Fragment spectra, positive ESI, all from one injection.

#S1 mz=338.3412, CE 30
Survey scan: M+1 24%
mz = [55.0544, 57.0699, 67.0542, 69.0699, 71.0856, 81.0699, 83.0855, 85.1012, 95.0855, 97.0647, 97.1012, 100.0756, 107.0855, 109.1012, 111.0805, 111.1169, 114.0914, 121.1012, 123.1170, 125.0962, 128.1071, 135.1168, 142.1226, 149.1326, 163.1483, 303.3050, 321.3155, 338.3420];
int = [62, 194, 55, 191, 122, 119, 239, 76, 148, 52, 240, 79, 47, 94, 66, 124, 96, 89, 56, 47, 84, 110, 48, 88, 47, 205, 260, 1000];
C22H43NO, seen as [M+H]+: FA 22:1 amide. Belongs to fatty acid amide. Observed at 5.6 min.
Annotated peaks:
  55.0544 = C4H7+
  57.0699 = C4H9+
  67.0542 = C5H7+
  69.0699 = C5H9+
  71.0856 = C5H11+
  81.0699 = C6H9+
  83.0855 = C6H11+
  85.1012 = C6H13+
  95.0855 = C7H11+
  97.0647 = C6H9O+
  97.1012 = C7H13+
  100.0756 = C5H10NO+
  107.0855 = C8H11+
  109.1012 = C8H13+
  111.0805 = C7H11O+
  111.1169 = C8H15+
  114.0914 = C6H12NO+
  121.1012 = C9H13+
  123.1170 = C9H15+
  125.0962 = C8H13O+
  128.1071 = C7H14NO+
  135.1168 = C10H15+
  142.1226 = C8H16NO+
  149.1326 = C11H17+
  163.1483 = C12H19+
  303.3050 = C22H39+ loss of H2O + NH3
  321.3155 = C22H41O+ loss of NH3
  338.3420 = precursor

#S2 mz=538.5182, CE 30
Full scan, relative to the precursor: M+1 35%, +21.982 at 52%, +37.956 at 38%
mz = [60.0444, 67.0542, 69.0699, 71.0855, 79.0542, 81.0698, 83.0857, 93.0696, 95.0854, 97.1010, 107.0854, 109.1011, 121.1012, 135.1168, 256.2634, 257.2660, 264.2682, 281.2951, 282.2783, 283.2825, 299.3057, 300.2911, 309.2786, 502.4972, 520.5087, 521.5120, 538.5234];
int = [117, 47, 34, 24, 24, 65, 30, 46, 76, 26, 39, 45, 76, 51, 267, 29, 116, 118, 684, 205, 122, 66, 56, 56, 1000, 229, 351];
[M+H]+ of Cer 34:1;O2, C34H67NO3. Observed at 5.6 min.
Annotated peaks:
  60.0444 = C2H6NO+
  67.0542 = C5H7+
  81.0698 = C6H9+
  93.0696 = C7H9+
  95.0854 = C7H11+
  109.1011 = C8H13+
  121.1012 = C9H13+
  135.1168 = C10H15+
  256.2634 = C16H34NO+
  264.2682 = C18H34N+
  282.2783 = C18H36NO+
  309.2786 = C20H37O2+
  502.4972 = C34H64NO+ loss of 2 H2O
  520.5087 = C34H66NO2+ loss of H2O
  538.5234 = precursor

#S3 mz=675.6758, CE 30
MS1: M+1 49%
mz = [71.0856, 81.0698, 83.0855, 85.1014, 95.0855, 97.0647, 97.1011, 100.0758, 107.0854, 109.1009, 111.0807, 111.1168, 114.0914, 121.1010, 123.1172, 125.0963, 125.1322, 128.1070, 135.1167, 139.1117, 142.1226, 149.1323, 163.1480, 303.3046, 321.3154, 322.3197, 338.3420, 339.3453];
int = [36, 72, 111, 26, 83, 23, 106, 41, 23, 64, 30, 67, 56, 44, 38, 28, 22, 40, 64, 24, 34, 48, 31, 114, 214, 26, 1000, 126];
The ion is C44H87N2O2+. Class: Fatty Acyls. Observed at 5.6 min.
Annotated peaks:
  81.0698 = C6H9+
  83.0855 = C6H11+
  95.0855 = C7H11+
  97.1011 = C7H13+
  100.0758 = C5H10NO+
  109.1009 = C8H13+
  111.1168 = C8H15+
  114.0914 = C6H12NO+
  121.1010 = C9H13+
  128.1070 = C7H14NO+
  135.1167 = C10H15+
  149.1323 = C11H17+
  303.3046 = C22H39+
  321.3154 = C22H41O+
  338.3420 = C22H44NO+

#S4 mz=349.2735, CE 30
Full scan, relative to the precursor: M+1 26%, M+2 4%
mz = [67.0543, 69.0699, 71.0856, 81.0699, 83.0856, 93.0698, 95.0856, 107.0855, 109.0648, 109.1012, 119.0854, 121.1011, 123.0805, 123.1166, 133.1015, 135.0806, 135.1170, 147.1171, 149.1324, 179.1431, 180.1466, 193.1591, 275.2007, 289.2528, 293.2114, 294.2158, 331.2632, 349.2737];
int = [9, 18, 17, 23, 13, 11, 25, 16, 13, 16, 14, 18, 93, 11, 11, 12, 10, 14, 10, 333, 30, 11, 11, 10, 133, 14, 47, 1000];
The ion is C22H37O3+. Observed at 5.6 min.
Annotated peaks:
  69.0699 = C5H9+
  71.0856 = C5H11+
  81.0699 = C6H9+
  95.0856 = C7H11+
  107.0855 = C8H11+
  109.0648 = C7H9O+
  109.1012 = C8H13+
  119.0854 = C9H11+
  121.1011 = C9H13+
  123.0805 = C8H11O+
  147.1171 = C11H15+
  179.1431 = C12H19O+
  293.2114 = C18H29O3+ loss of C4H8
  331.2632 = C22H35O2+ loss of H2O
  349.2737 = precursor

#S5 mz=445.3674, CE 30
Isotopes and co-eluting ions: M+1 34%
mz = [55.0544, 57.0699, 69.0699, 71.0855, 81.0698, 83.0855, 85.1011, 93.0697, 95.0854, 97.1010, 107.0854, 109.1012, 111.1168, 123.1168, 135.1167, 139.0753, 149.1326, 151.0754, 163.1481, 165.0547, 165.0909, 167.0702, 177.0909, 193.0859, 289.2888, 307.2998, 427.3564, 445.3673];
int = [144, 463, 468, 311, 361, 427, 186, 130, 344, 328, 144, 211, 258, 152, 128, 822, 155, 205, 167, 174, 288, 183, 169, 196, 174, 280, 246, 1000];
The ion is C29H49O3+. Observed at 5.7 min.
Annotated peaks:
  55.0544 = C4H7+
  57.0699 = C4H9+
  69.0699 = C5H9+
  71.0855 = C5H11+
  81.0698 = C6H9+
  83.0855 = C6H11+
  85.1011 = C6H13+
  93.0697 = C7H9+
  95.0854 = C7H11+
  97.1010 = C7H13+
  107.0854 = C8H11+
  109.1012 = C8H13+
  111.1168 = C8H15+
  123.1168 = C9H15+
  135.1167 = C10H15+
  139.0753 = C8H11O2+
  149.1326 = C11H17+
  151.0754 = C9H11O2+
  163.1481 = C12H19+
  165.0547 = C9H9O3+
  165.0909 = C10H13O2+
  167.0702 = C9H11O3+
  177.0909 = C11H13O2+
  193.0859 = C11H13O3+
  289.2888 = C21H37+
  307.2998 = C21H39O+
  427.3564 = C29H47O2+ loss of H2O
  445.3673 = precursor

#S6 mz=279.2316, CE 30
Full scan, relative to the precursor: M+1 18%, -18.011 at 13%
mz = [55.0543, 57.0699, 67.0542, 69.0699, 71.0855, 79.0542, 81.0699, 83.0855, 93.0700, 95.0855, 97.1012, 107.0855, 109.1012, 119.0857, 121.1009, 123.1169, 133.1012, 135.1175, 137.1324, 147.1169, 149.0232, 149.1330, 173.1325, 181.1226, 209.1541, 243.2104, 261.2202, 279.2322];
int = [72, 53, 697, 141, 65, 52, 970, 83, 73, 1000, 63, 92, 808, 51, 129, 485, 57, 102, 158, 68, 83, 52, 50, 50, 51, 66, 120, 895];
The ion is C18H31O2+. Class: Fatty Acyls. Possibly formed in the source. Observed at 5.7 min.
Annotated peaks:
  55.0543 = C4H7+
  57.0699 = C4H9+
  67.0542 = C5H7+
  69.0699 = C5H9+
  71.0855 = C5H11+
  79.0542 = C6H7+
  81.0699 = C6H9+
  83.0855 = C6H11+
  93.0700 = C7H9+
  95.0855 = C7H11+
  97.1012 = C7H13+
  107.0855 = C8H11+
  109.1012 = C8H13+
  119.0857 = C9H11+
  121.1009 = C9H13+
  123.1169 = C9H15+
  133.1012 = C10H13+
  135.1175 = C10H15+
  137.1324 = C10H17+
  147.1169 = C11H15+
  149.1330 = C11H17+
  181.1226 = C11H17O2+ loss of C7H14
  209.1541 = C13H21O2+ loss of C5H10
  243.2104 = C18H27+ loss of 2 H2O
  279.2322 = precursor

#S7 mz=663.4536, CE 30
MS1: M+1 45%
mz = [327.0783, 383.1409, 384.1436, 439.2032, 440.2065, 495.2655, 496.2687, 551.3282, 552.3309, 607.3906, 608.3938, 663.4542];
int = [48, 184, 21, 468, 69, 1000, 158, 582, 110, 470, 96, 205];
Tris(2,4-di-tert-butylphenyl)phosphate, C42H63O4P, [M+H]+, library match (level 2). SMILES c1(OP(=O)(Oc2ccc(C(C)(C)C)cc2C(C)(C)C)Oc2ccc(C(C)(C)C)cc2C(C)(C)C)ccc(C(C)(C)C)cc1C(C)(C)C Stereochemistry is not determined. (Organic acids and derivatives / Organic phosphoric acids and derivatives). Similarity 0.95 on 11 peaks. Observed at 5.7 min.
Annotated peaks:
  327.0783 = C18H16O4P+
  383.1409 = C22H24O4P+
  439.2032 = C26H32O4P+
  495.2655 = C30H40O4P+
  551.3282 = C34H48O4P+
  607.3906 = C38H56O4P+ loss of C4H8
  663.4542 = precursor

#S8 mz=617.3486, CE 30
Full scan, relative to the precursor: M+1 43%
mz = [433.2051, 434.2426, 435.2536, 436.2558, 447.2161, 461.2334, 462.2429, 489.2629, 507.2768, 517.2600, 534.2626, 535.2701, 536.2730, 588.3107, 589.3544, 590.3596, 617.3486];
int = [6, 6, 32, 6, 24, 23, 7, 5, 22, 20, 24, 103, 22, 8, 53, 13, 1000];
Unknown. Observed at 5.7 min.

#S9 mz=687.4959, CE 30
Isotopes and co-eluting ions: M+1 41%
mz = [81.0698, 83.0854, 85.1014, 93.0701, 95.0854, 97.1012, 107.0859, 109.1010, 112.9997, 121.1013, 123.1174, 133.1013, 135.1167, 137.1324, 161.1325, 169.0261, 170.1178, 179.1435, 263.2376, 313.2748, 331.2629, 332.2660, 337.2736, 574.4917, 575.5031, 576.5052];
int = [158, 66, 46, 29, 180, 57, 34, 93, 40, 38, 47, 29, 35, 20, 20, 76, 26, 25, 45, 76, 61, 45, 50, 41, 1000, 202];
Ion C38H72O8P+, likely [M+H]+ of C38H71O8P; structure open. Class: Glycerophospholipids. Observed at 5.7 min.
Annotated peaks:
  81.0698 = C6H9+
  83.0854 = C6H11+
  85.1014 = C6H13+
  95.0854 = C7H11+
  97.1012 = C7H13+
  109.1010 = C8H13+
  112.9997 = CH6O4P+
  123.1174 = C9H15+
  169.0261 = C4H10O5P+
  263.2376 = C18H31O+
  331.2629 = C22H35O2+
  337.2736 = C21H37O3+
  575.5031 = C37H67O4+
Ranked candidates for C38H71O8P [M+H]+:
  CCCCCC=CCC=CCCCCCCCC(=O)OC(COC(=O)CCCCCCCCCCCCCCC)COP(=O)(O)OC: 30%
  CCCCCC=CCC=CCCCCCCCC(=O)OCC(COP(=O)(O)OC)OC(=O)CCCCCCCCCCCCCCC (in silico): 5%
  none of these: 65%

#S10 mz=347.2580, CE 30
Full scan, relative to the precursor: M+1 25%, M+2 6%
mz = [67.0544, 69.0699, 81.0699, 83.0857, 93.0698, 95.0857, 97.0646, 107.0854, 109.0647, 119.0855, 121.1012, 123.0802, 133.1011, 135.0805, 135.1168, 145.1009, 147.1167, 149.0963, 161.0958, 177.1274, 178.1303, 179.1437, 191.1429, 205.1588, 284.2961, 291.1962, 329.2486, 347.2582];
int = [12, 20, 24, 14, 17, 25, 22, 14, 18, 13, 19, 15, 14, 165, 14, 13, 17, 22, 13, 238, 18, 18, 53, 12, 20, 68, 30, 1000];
Ion C22H35O3+, likely [M+H]+ of C22H34O3; structure open. Observed at 5.7 min.
Annotated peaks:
  67.0544 = C5H7+
  69.0699 = C5H9+
  81.0699 = C6H9+
  83.0857 = C6H11+
  93.0698 = C7H9+
  95.0857 = C7H11+
  97.0646 = C6H9O+
  107.0854 = C8H11+
  109.0647 = C7H9O+
  119.0855 = C9H11+
  121.1012 = C9H13+
  123.0802 = C8H11O+
  133.1011 = C10H13+
  135.0805 = C9H11O+
  135.1168 = C10H15+
  145.1009 = C11H13+
  147.1167 = C11H15+
  149.0963 = C10H13O+
  161.0958 = C11H13O+
  177.1274 = C12H17O+
  179.1437 = C12H19O+
  191.1429 = C13H19O+
  205.1588 = C14H21O+
  291.1962 = C18H27O3+ loss of C4H8
  329.2486 = C22H33O2+ loss of H2O
  347.2582 = precursor
Ranked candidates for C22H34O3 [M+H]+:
  CCCC=Cc1oc(C=CCCCCCCCCC(=O)O)c(C)c1C (in silico): 17%
  none of these: 83%

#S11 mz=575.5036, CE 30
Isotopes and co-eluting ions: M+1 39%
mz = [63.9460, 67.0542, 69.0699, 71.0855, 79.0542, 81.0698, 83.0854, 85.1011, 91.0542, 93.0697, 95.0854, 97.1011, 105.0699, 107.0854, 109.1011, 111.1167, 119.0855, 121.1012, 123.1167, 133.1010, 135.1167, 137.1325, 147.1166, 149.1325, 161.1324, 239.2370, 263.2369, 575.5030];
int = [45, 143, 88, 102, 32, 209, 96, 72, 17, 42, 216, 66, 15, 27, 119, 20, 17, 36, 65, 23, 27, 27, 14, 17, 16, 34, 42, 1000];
The ion is C37H67O4+. Class: Glycerolipids. Observed at 5.7 min.
Annotated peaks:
  67.0542 = C5H7+
  69.0699 = C5H9+
  71.0855 = C5H11+
  79.0542 = C6H7+
  81.0698 = C6H9+
  83.0854 = C6H11+
  85.1011 = C6H13+
  91.0542 = C7H7+
  93.0697 = C7H9+
  95.0854 = C7H11+
  97.1011 = C7H13+
  105.0699 = C8H9+
  107.0854 = C8H11+
  109.1011 = C8H13+
  111.1167 = C8H15+
  119.0855 = C9H11+
  121.1012 = C9H13+
  123.1167 = C9H15+
  133.1010 = C10H13+
  135.1167 = C10H15+
  137.1325 = C10H17+
  147.1166 = C11H15+
  149.1325 = C11H17+
  161.1324 = C12H17+
  239.2370 = C16H31O+
  263.2369 = C18H31O+
  575.5030 = precursor

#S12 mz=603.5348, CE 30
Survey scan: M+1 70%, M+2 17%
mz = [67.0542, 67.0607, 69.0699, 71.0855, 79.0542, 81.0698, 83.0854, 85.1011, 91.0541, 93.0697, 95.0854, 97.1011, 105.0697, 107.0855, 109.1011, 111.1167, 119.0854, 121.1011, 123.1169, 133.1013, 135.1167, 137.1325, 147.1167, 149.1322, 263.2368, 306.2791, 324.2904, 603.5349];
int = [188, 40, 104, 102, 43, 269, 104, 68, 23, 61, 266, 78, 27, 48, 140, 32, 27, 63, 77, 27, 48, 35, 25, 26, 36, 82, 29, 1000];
The ion is C39H71O4+. Observed at 5.7 min.
Annotated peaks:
  67.0542 = C5H7+
  69.0699 = C5H9+
  71.0855 = C5H11+
  79.0542 = C6H7+
  81.0698 = C6H9+
  83.0854 = C6H11+
  85.1011 = C6H13+
  91.0541 = C7H7+
  93.0697 = C7H9+
  95.0854 = C7H11+
  97.1011 = C7H13+
  105.0697 = C8H9+
  107.0855 = C8H11+
  109.1011 = C8H13+
  111.1167 = C8H15+
  119.0854 = C9H11+
  121.1011 = C9H13+
  123.1169 = C9H15+
  133.1013 = C10H13+
  135.1167 = C10H15+
  137.1325 = C10H17+
  147.1167 = C11H15+
  149.1322 = C11H17+
  263.2368 = C18H31O+
  603.5349 = precursor

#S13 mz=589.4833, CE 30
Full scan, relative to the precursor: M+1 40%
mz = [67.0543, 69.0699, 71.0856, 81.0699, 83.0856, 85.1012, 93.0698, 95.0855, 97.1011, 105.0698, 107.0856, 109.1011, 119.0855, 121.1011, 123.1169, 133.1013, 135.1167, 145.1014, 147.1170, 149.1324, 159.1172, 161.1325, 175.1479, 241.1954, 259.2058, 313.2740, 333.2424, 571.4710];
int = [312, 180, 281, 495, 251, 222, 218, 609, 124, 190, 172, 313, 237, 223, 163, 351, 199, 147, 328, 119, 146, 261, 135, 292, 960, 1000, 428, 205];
Ion C37H65O5+, likely [M+H]+ of C37H64O5; structure open. Class: Glycerolipids. Observed at 5.7 min.
Annotated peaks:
  67.0543 = C5H7+
  69.0699 = C5H9+
  71.0856 = C5H11+
  81.0699 = C6H9+
  83.0856 = C6H11+
  85.1012 = C6H13+
  93.0698 = C7H9+
  95.0855 = C7H11+
  97.1011 = C7H13+
  105.0698 = C8H9+
  107.0856 = C8H11+
  109.1011 = C8H13+
  119.0855 = C9H11+
  121.1011 = C9H13+
  123.1169 = C9H15+
  133.1013 = C10H13+
  135.1167 = C10H15+
  145.1014 = C11H13+
  147.1170 = C11H15+
  149.1324 = C11H17+
  159.1172 = C12H15+
  161.1325 = C12H17+
  175.1479 = C13H19+
  241.1954 = C18H25+
  259.2058 = C18H27O+
  313.2740 = C19H37O3+
  333.2424 = C21H33O3+
  571.4710 = C37H63O4+ loss of H2O

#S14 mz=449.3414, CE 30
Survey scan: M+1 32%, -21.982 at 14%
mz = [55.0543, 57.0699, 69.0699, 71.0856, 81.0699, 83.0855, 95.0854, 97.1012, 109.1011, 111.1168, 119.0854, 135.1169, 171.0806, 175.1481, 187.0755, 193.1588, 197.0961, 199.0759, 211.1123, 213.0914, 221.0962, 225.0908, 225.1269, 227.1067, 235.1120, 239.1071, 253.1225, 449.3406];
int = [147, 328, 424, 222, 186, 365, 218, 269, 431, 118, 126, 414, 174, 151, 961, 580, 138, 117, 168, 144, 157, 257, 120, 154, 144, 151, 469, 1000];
Ion formula probably C31H45O2+. Class: Prenol lipids. Observed at 5.7 min.
Annotated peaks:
  55.0543 = C4H7+
  57.0699 = C4H9+
  69.0699 = C5H9+
  71.0856 = C5H11+
  81.0699 = C6H9+
  83.0855 = C6H11+
  95.0854 = C7H11+
  97.1012 = C7H13+
  109.1011 = C8H13+
  111.1168 = C8H15+
  119.0854 = C9H11+
  135.1169 = C10H15+
  171.0806 = C12H11O+
  175.1481 = C13H19+
  187.0755 = C12H11O2+
  193.1588 = C13H21O+
  197.0961 = C14H13O+
  199.0759 = C13H11O2+
  211.1123 = C15H15O+
  213.0914 = C14H13O2+
  221.0962 = C16H13O+
  225.0908 = C15H13O2+
  225.1269 = C16H17O+
  227.1067 = C15H15O2+
  235.1120 = C17H15O+
  239.1071 = C16H15O2+
  253.1225 = C17H17O2+
  449.3406 = precursor

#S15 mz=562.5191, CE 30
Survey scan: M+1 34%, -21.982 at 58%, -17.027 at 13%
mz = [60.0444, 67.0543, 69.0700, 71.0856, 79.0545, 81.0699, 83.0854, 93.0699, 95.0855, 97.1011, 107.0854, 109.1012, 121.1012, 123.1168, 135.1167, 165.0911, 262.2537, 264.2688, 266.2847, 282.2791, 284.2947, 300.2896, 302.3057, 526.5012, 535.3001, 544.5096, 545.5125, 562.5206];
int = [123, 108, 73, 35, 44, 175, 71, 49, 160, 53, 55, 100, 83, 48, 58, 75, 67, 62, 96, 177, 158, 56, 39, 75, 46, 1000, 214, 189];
[M+H]+ of Cer 36:3;O2, C36H67NO3. Observed at 5.7 min.
Annotated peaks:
  60.0444 = C2H6NO+
  67.0543 = C5H7+
  69.0700 = C5H9+
  79.0545 = C6H7+
  81.0699 = C6H9+
  83.0854 = C6H11+
  93.0699 = C7H9+
  95.0855 = C7H11+
  97.1011 = C7H13+
  107.0854 = C8H11+
  109.1012 = C8H13+
  121.1012 = C9H13+
  123.1168 = C9H15+
  135.1167 = C10H15+
  165.0911 = C10H13O2+
  262.2537 = C18H32N+
  264.2688 = C18H34N+
  266.2847 = C18H36N+
  282.2791 = C18H36NO+
  284.2947 = C18H38NO+
  300.2896 = C18H38NO2+
  544.5096 = C36H66NO2+ loss of H2O
  562.5206 = precursor

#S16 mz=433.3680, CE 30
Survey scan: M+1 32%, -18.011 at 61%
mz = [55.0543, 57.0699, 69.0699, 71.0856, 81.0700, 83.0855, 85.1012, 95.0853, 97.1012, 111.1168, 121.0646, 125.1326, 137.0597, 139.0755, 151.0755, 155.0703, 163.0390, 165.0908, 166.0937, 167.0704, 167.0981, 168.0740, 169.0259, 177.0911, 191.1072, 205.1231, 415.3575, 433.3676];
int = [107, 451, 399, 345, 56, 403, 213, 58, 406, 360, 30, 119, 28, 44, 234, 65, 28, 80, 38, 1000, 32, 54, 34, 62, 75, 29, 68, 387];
Level 4: C28H49O3+. Observed at 5.8 min.
Annotated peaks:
  55.0543 = C4H7+
  57.0699 = C4H9+
  69.0699 = C5H9+
  71.0856 = C5H11+
  81.0700 = C6H9+
  83.0855 = C6H11+
  85.1012 = C6H13+
  95.0853 = C7H11+
  97.1012 = C7H13+
  111.1168 = C8H15+
  125.1326 = C9H17+
  139.0755 = C8H11O2+
  151.0755 = C9H11O2+
  155.0703 = C8H11O3+
  165.0908 = C10H13O2+
  167.0704 = C9H11O3+
  177.0911 = C11H13O2+
  191.1072 = C12H15O2+
  415.3575 = C28H47O2+ loss of H2O
  433.3676 = precursor

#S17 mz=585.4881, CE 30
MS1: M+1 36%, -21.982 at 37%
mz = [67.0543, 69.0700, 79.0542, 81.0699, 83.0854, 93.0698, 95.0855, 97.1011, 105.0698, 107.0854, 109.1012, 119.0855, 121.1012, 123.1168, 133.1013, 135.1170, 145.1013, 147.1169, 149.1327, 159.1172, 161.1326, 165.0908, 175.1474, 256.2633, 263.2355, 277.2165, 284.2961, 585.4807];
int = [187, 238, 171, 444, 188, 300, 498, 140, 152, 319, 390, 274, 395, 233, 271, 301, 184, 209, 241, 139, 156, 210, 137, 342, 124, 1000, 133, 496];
Ion formula probably C38H65O4+. Observed at 5.8 min.
Annotated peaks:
  67.0543 = C5H7+
  69.0700 = C5H9+
  79.0542 = C6H7+
  81.0699 = C6H9+
  83.0854 = C6H11+
  93.0698 = C7H9+
  95.0855 = C7H11+
  97.1011 = C7H13+
  105.0698 = C8H9+
  107.0854 = C8H11+
  109.1012 = C8H13+
  119.0855 = C9H11+
  121.1012 = C9H13+
  123.1168 = C9H15+
  133.1013 = C10H13+
  135.1170 = C10H15+
  145.1013 = C11H13+
  147.1169 = C11H15+
  149.1327 = C11H17+
  159.1172 = C12H15+
  161.1326 = C12H17+
  165.0908 = C10H13O2+
  175.1474 = C13H19+
  277.2165 = C18H29O2+

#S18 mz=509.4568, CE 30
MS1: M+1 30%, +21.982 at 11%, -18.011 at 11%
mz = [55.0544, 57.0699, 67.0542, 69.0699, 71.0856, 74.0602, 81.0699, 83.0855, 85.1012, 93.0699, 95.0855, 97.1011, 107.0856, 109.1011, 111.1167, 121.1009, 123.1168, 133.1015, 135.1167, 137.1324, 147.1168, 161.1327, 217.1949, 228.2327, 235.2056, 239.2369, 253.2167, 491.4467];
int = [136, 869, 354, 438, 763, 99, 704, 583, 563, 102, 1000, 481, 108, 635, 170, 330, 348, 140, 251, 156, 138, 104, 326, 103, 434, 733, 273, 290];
The ion is C32H61O4+. Possibly formed in the source. Observed at 5.8 min.
Annotated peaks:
  55.0544 = C4H7+
  57.0699 = C4H9+
  67.0542 = C5H7+
  69.0699 = C5H9+
  71.0856 = C5H11+
  81.0699 = C6H9+
  83.0855 = C6H11+
  85.1012 = C6H13+
  93.0699 = C7H9+
  95.0855 = C7H11+
  97.1011 = C7H13+
  107.0856 = C8H11+
  109.1011 = C8H13+
  111.1167 = C8H15+
  121.1009 = C9H13+
  123.1168 = C9H15+
  133.1015 = C10H13+
  135.1167 = C10H15+
  137.1324 = C10H17+
  147.1168 = C11H15+
  161.1327 = C12H17+
  217.1949 = C16H25+
  235.2056 = C16H27O+
  239.2369 = C16H31O+
  253.2167 = C16H29O2+
  491.4467 = C32H59O3+ loss of H2O

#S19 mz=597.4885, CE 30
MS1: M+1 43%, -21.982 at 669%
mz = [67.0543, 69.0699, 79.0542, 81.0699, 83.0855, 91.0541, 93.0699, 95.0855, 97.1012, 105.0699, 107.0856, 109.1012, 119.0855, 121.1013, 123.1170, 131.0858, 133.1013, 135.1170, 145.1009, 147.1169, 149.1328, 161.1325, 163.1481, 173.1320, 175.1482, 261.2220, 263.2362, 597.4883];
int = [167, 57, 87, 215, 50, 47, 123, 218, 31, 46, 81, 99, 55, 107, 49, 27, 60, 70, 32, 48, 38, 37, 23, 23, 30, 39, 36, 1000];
The ion is C39H65O4+. Class: Glycerolipids. Observed at 5.8 min.
Annotated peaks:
  67.0543 = C5H7+
  69.0699 = C5H9+
  79.0542 = C6H7+
  81.0699 = C6H9+
  83.0855 = C6H11+
  91.0541 = C7H7+
  93.0699 = C7H9+
  95.0855 = C7H11+
  97.1012 = C7H13+
  105.0699 = C8H9+
  107.0856 = C8H11+
  109.1012 = C8H13+
  119.0855 = C9H11+
  121.1013 = C9H13+
  123.1170 = C9H15+
  131.0858 = C10H11+
  133.1013 = C10H13+
  135.1170 = C10H15+
  145.1009 = C11H13+
  147.1169 = C11H15+
  149.1328 = C11H17+
  161.1325 = C12H17+
  163.1481 = C12H19+
  173.1320 = C13H17+
  175.1482 = C13H19+
  261.2220 = C18H29O+
  263.2362 = C18H31O+
  597.4883 = precursor

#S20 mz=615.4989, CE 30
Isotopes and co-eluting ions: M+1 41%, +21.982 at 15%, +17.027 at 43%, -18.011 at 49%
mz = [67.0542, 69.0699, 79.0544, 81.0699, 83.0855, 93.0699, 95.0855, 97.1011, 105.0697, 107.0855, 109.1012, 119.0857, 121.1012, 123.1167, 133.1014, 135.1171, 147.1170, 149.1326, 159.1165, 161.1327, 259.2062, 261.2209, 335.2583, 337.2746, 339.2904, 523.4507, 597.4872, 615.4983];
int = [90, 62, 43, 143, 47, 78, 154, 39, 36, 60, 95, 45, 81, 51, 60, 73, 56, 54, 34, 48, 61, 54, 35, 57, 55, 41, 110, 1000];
Ion C39H67O5+, likely [M+H]+ of C39H66O5; structure open. Observed at 5.8 min.
Annotated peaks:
  67.0542 = C5H7+
  69.0699 = C5H9+
  79.0544 = C6H7+
  81.0699 = C6H9+
  83.0855 = C6H11+
  93.0699 = C7H9+
  95.0855 = C7H11+
  97.1011 = C7H13+
  105.0697 = C8H9+
  107.0855 = C8H11+
  109.1012 = C8H13+
  119.0857 = C9H11+
  121.1012 = C9H13+
  123.1167 = C9H15+
  133.1014 = C10H13+
  135.1171 = C10H15+
  147.1170 = C11H15+
  149.1326 = C11H17+
  159.1165 = C12H15+
  161.1327 = C12H17+
  259.2062 = C18H27O+
  261.2209 = C18H29O+
  335.2583 = C21H35O3+
  337.2746 = C21H37O3+
  339.2904 = C21H39O3+
  523.4507 = C36H59O2+ loss of C3H8O3
  597.4872 = C39H65O4+ loss of H2O
  615.4983 = precursor

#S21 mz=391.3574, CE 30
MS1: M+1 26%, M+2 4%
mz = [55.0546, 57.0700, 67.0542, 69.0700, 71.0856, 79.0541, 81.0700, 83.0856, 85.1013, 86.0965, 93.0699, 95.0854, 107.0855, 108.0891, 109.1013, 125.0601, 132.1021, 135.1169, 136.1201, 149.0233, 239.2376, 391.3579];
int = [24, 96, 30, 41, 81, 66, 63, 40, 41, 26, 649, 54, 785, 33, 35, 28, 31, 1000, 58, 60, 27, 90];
Ion formula probably C26H47O2+. Observed at 5.8 min.
Annotated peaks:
  57.0700 = C4H9+
  69.0700 = C5H9+
  71.0856 = C5H11+
  79.0541 = C6H7+
  81.0700 = C6H9+
  85.1013 = C6H13+
  93.0699 = C7H9+
  95.0854 = C7H11+
  107.0855 = C8H11+
  135.1169 = C10H15+
  391.3579 = precursor

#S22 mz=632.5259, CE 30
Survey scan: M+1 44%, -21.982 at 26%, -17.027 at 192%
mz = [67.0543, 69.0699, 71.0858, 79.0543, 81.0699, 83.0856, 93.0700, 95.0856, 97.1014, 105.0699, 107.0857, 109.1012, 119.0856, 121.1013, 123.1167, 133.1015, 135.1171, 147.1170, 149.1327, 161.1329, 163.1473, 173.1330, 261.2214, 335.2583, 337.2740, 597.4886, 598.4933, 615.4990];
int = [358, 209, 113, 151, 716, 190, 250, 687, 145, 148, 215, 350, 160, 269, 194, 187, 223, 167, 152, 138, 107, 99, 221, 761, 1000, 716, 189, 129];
[M+NH4]+ of DG 18:2_18:3, C39H66O5 (rule-based lipid annotation). Observed at 5.8 min.
Annotated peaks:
  67.0543 = C5H7+
  69.0699 = C5H9+
  71.0858 = C5H11+
  79.0543 = C6H7+
  81.0699 = C6H9+
  83.0856 = C6H11+
  93.0700 = C7H9+
  95.0856 = C7H11+
  97.1014 = C7H13+
  105.0699 = C8H9+
  107.0857 = C8H11+
  109.1012 = C8H13+
  119.0856 = C9H11+
  121.1013 = C9H13+
  123.1167 = C9H15+
  133.1015 = C10H13+
  135.1171 = C10H15+
  147.1170 = C11H15+
  149.1327 = C11H17+
  161.1329 = C12H17+
  163.1473 = C12H19+
  173.1330 = C13H17+
  261.2214 = C18H29O+
  335.2583 = C21H35O3+
  337.2740 = C21H37O3+
  597.4886 = C39H65O4+ loss of H2O + NH3
  615.4990 = C39H67O5+ loss of NH3

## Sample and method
Organism or sample type: Medicago sativa (alfalfa silage)
Instrument: Thermo Orbitrap Exploris 120
Method: positive mode
Material: alfalfa silage
Treatment: no inoculation (water spray control)
Sample: factor: No inoculation; sample source: CK Silage
Study: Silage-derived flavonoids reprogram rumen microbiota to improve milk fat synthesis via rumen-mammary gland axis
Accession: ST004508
